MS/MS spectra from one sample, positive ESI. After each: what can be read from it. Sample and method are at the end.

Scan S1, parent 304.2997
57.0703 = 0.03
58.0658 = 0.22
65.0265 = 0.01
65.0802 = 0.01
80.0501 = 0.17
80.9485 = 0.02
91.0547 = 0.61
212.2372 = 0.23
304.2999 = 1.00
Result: Ion formula C21H38N+; adduct and structure open. Confidence 1.00. Observed at 11.2 min.
Peak assignments: m/z 304.2999 C21H38N+ precursor; m/z 212.2372 C14H30N+; m/z 91.0547 C7H7+; m/z 80.0501 C5H6N+; m/z 58.0658 C3H8N+; m/z 57.0703 C4H9+

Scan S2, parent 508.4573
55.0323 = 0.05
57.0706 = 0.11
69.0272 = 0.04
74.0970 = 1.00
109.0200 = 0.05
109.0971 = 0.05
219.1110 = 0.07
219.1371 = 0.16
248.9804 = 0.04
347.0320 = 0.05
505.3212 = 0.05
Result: No annotation. Observed at 11.2 min.

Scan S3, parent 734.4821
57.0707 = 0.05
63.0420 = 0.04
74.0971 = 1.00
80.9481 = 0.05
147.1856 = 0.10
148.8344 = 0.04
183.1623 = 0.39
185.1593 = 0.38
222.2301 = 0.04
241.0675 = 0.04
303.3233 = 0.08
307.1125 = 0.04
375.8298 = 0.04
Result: Unassigned. Observed at 11.2 min.

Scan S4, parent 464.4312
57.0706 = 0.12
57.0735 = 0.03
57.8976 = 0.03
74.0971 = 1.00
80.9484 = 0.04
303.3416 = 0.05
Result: No confident match or formula. Observed at 11.2 min.

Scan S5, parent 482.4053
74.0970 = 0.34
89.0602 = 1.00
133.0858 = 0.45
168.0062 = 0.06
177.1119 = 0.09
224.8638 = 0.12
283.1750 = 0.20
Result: Ion formula C25H56NO7+; adduct and structure open. Likely class: Organooxygen compounds. Confidence 0.95. Observed at 11.2 min.
Peak assignments: m/z 283.1750 C12H27O7+

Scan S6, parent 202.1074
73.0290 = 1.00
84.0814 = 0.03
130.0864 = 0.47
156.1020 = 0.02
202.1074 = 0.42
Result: Ion formula C9H16NO4+; adduct and structure open. Likely class: Carboxylic acids and derivatives. Confidence 0.99. Observed at 11.3 min.
Peak assignments: m/z 202.1074 C9H16NO4+ precursor; m/z 130.0864 C6H12NO2+; m/z 73.0290 C3H5O2+

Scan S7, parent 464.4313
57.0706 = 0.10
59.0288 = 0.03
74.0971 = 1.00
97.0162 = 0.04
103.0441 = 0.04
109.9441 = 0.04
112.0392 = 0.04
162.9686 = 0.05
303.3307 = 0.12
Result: No annotation. Observed at 11.3 min.

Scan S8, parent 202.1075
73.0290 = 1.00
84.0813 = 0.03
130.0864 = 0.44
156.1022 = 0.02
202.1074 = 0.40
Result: Ion formula C9H16NO4+; adduct and structure open. Likely class: Carboxylic acids and derivatives. Confidence 0.99. Observed at 11.4 min.
Peak assignments: m/z 202.1074 C9H16NO4+ precursor; m/z 130.0864 C6H12NO2+; m/z 73.0290 C3H5O2+

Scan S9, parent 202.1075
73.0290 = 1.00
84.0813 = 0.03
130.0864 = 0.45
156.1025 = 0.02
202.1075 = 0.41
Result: Ion formula C9H16NO4+; adduct and structure open. Likely class: Carboxylic acids and derivatives. Confidence 0.99. Observed at 11.5 min.
Peak assignments: m/z 202.1075 C9H16NO4+ precursor; m/z 130.0864 C6H12NO2+; m/z 73.0290 C3H5O2+

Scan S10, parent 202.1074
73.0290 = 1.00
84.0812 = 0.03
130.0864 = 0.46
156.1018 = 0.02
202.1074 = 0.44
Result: Ion formula C9H16NO4+; adduct and structure open. Likely class: Carboxylic acids and derivatives. Confidence 0.99. Observed at 11.5 min.
Peak assignments: m/z 202.1074 C9H16NO4+ precursor; m/z 130.0864 C6H12NO2+; m/z 73.0290 C3H5O2+

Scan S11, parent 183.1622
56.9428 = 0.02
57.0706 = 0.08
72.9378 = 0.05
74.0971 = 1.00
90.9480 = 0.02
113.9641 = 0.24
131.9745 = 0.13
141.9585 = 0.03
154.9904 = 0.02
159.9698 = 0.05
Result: Not annotated. Observed at 11.6 min.

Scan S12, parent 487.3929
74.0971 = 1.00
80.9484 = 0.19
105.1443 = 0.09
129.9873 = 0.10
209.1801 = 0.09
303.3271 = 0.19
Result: Unassigned. Observed at 11.6 min.

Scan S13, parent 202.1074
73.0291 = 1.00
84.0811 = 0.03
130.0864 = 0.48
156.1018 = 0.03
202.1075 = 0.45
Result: Ion formula C9H16NO4+; adduct and structure open. Likely class: Carboxylic acids and derivatives. Confidence 0.99. Observed at 11.6 min.
Peak assignments: m/z 202.1075 C9H16NO4+ precursor; m/z 130.0864 C6H12NO2+; m/z 73.0291 C3H5O2+

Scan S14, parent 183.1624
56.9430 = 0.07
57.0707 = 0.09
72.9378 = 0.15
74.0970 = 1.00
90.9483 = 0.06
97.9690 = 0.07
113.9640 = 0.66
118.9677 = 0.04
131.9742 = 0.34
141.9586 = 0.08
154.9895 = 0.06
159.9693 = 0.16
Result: Unknown. Observed at 11.6 min.

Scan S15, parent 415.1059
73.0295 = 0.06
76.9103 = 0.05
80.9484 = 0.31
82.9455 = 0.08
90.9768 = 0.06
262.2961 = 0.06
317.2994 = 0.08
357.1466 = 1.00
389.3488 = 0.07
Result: Unknown. Observed at 11.7 min.

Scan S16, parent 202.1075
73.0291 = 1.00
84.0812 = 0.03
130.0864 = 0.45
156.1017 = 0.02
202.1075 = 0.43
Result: Ion formula C9H16NO4+; adduct and structure open. Likely class: Carboxylic acids and derivatives. Confidence 0.99. Observed at 11.7 min.
Peak assignments: m/z 202.1075 C9H16NO4+ precursor; m/z 130.0864 C6H12NO2+; m/z 73.0291 C3H5O2+

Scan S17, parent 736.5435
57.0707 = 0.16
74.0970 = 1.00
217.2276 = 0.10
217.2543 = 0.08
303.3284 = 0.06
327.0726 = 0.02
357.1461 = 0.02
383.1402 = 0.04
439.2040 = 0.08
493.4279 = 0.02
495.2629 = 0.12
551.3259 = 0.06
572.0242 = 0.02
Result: Unassigned. Observed at 11.8 min.

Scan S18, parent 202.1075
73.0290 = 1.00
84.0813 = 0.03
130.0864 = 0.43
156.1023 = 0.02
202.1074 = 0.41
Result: Ion formula C9H16NO4+; adduct and structure open. Likely class: Carboxylic acids and derivatives. Confidence 0.99. Observed at 11.8 min.
Peak assignments: m/z 202.1074 C9H16NO4+ precursor; m/z 130.0864 C6H12NO2+; m/z 73.0290 C3H5O2+

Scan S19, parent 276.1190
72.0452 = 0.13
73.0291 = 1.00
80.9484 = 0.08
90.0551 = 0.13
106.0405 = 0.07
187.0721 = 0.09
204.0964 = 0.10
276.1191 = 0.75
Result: Ion formula C10H18N3O6+; adduct and structure open. Confidence 0.96. Observed at 11.8 min.
Peak assignments: m/z 276.1191 C10H18N3O6+ precursor; m/z 187.0721 C7H11N2O4+; m/z 106.0405 C5H4N3+; m/z 90.0551 C3H8NO2+; m/z 73.0291 C3H5O2+; m/z 72.0452 C3H6NO+

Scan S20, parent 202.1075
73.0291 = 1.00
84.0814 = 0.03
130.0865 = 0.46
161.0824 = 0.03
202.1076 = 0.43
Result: Ion formula C9H16NO4+; adduct and structure open. Likely class: Carboxylic acids and derivatives. Confidence 0.99. Observed at 11.9 min.
Peak assignments: m/z 202.1076 C9H16NO4+ precursor; m/z 130.0865 C6H12NO2+; m/z 73.0291 C3H5O2+

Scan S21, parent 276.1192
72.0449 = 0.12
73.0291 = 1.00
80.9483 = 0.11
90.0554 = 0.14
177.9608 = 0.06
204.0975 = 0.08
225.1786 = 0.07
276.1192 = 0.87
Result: Ion formula C10H18N3O6+; adduct and structure open. Confidence 0.96. Observed at 11.9 min.
Peak assignments: m/z 276.1192 C10H18N3O6+ precursor; m/z 204.0975 C7H14N3O4+; m/z 90.0554 C3H8NO2+; m/z 73.0291 C3H5O2+; m/z 72.0449 C3H6NO+

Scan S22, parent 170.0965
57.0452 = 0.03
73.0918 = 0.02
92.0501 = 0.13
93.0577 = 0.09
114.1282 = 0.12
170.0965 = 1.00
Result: Ion formula C12H12N+; adduct and structure open. Likely class: Benzene and substituted derivatives. Confidence 1.00. Observed at 11.9 min.
Peak assignments: m/z 170.0965 C12H12N+ precursor; m/z 93.0577 C6H7N+•; m/z 92.0501 C6H6N+

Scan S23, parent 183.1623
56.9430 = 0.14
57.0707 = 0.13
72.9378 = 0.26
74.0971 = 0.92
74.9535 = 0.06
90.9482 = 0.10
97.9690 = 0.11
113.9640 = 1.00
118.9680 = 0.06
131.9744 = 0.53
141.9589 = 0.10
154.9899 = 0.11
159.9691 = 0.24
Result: Unassigned. Observed at 11.9 min.

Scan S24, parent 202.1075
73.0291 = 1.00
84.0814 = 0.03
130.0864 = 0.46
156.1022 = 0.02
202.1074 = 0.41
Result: Ion formula C9H16NO4+; adduct and structure open. Likely class: Carboxylic acids and derivatives. Confidence 0.99. Observed at 12.0 min.
Peak assignments: m/z 202.1074 C9H16NO4+ precursor; m/z 130.0864 C6H12NO2+; m/z 73.0291 C3H5O2+

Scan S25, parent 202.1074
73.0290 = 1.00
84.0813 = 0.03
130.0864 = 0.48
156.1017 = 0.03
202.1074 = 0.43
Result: Ion formula C9H16NO4+; adduct and structure open. Likely class: Carboxylic acids and derivatives. Confidence 0.99. Observed at 12.1 min.
Peak assignments: m/z 202.1074 C9H16NO4+ precursor; m/z 130.0864 C6H12NO2+; m/z 73.0290 C3H5O2+

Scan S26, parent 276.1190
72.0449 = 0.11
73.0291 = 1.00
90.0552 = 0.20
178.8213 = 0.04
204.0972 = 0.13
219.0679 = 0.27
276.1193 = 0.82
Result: Ion formula C10H18N3O6+; adduct and structure open. Confidence 0.96. Observed at 12.1 min.
Peak assignments: m/z 276.1193 C10H18N3O6+ precursor; m/z 90.0552 C3H8NO2+; m/z 73.0291 C3H5O2+; m/z 72.0449 C3H6NO+

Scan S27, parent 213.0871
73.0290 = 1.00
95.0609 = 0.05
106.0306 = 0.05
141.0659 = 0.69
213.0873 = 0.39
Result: Ion formula C9H13N2O4+; adduct and structure open. Confidence 0.99. Observed at 12.1 min.
Peak assignments: m/z 213.0873 C9H13N2O4+ precursor; m/z 141.0659 C6H9N2O2+; m/z 95.0609 C5H7N2+; m/z 73.0290 C3H5O2+

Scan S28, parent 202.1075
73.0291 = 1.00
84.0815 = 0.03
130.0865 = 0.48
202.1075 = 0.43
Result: Ion formula C9H16NO4+; adduct and structure open. Likely class: Carboxylic acids and derivatives. Confidence 0.99. Observed at 12.2 min.
Peak assignments: m/z 202.1075 C9H16NO4+ precursor; m/z 130.0865 C6H12NO2+; m/z 73.0291 C3H5O2+

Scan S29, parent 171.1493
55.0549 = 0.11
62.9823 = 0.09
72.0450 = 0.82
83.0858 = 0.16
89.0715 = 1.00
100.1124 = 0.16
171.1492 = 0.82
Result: C9H19N2O+; most likely C9H18N2O as [M+H]+. No structure assigned. Confidence 0.93. Observed at 12.2 min.
Peak assignments: m/z 171.1492 C9H19N2O+ precursor; m/z 100.1124 C6H14N+; m/z 89.0715 C3H9N2O+; m/z 83.0858 C6H11+; m/z 72.0450 C3H6NO+; m/z 55.0549 C4H7+

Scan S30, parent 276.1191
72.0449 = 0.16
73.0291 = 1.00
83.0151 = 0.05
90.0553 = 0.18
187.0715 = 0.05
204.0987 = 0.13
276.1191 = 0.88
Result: Ion formula C10H18N3O6+; adduct and structure open. Confidence 0.96. Observed at 12.2 min.
Peak assignments: m/z 276.1191 C10H18N3O6+ precursor; m/z 204.0987 C7H14N3O4+; m/z 187.0715 C7H11N2O4+; m/z 90.0553 C3H8NO2+; m/z 73.0291 C3H5O2+; m/z 72.0449 C3H6NO+

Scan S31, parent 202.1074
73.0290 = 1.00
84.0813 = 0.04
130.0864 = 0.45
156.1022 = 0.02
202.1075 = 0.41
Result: Ion formula C9H16NO4+; adduct and structure open. Likely class: Carboxylic acids and derivatives. Confidence 0.99. Observed at 12.3 min.
Peak assignments: m/z 202.1075 C9H16NO4+ precursor; m/z 130.0864 C6H12NO2+; m/z 73.0290 C3H5O2+

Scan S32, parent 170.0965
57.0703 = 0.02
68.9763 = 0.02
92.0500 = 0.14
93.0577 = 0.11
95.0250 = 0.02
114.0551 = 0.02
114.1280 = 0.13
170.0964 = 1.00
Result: Ion formula C12H12N+; adduct and structure open. Likely class: Benzene and substituted derivatives. Confidence 1.00. Observed at 12.3 min.
Peak assignments: m/z 170.0964 C12H12N+ precursor; m/z 93.0577 C6H7N+•; m/z 92.0500 C6H6N+

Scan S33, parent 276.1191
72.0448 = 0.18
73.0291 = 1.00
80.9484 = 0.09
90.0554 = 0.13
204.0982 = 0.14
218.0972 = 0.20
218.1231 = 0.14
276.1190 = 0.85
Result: Ion formula C10H18N3O6+; adduct and structure open. Confidence 0.96. Observed at 12.3 min.
Peak assignments: m/z 276.1190 C10H18N3O6+ precursor; m/z 204.0982 C7H14N3O4+; m/z 90.0554 C3H8NO2+; m/z 73.0291 C3H5O2+; m/z 72.0448 C3H6NO+

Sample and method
Source given for the study: environmental samples
MS platform: Q Exactive
Preparation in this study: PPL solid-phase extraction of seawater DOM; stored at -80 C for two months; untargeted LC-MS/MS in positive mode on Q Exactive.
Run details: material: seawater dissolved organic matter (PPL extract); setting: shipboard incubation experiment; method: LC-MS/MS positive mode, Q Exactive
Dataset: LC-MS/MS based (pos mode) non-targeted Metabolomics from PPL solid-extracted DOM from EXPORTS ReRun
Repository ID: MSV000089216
